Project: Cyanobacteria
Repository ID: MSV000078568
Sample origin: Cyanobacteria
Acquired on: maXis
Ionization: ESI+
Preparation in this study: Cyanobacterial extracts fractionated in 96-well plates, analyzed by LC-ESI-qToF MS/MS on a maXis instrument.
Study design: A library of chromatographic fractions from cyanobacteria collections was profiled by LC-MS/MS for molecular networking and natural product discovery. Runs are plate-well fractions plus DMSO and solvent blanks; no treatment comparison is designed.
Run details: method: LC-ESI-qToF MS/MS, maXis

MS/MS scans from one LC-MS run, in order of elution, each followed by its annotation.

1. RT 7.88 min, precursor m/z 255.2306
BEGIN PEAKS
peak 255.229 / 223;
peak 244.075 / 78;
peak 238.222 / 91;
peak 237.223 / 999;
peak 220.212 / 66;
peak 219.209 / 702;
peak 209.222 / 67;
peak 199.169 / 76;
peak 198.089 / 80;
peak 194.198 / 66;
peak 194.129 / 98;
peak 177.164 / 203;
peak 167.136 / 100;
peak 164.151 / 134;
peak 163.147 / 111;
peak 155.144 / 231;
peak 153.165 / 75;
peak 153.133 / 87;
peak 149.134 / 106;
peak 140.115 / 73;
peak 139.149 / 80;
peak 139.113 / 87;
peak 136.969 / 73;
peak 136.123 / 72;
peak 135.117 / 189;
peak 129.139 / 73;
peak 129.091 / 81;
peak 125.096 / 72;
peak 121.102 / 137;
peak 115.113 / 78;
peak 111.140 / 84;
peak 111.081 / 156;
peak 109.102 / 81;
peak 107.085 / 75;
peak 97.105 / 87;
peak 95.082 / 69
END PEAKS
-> Ion formula C16H31O2+; adduct and structure open. (p = 0.96).
Peaks: 107.085: C8H11+ | 109.102: C8H13+ | 111.081: C7H11O+ | 115.113: C7H15O+ | 121.102: C9H13+ | 125.096: C8H13O+ | 129.091: C7H13O2+ | 135.117: C10H15+ | 139.113: C9H15O+ | 139.149: C10H19+ | 153.165: C11H21+ | 155.144: C10H19O+ | 177.164: C13H21+ (C3H10O2 lost) | 199.169: C12H23O2+ (C4H8 lost) | 219.209: C16H27+ (2 H2O lost) | 237.223: C16H29O+ (H2O lost) | 255.229: C16H31O2+ (precursor)

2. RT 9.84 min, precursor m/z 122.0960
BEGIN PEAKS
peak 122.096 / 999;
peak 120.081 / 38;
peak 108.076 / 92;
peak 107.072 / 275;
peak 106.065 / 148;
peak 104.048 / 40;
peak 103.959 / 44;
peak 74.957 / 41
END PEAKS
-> Likely formula C8H11N ([M+H]+, ion C8H12N+). (p = 0.97).
Structure candidates for C8H11N [M+H]+, most likely first: N,N-Dimethylaniline, CN(C)c1ccccc1 (0.25) | 2,4,6-Trimethylpyridine, Cc1cc(C)nc(C)c1 (0.11) | none of these (0.64)
Peaks: 106.065: C7H8N+ (CH4 lost) | 122.096: C8H12N+ (precursor)
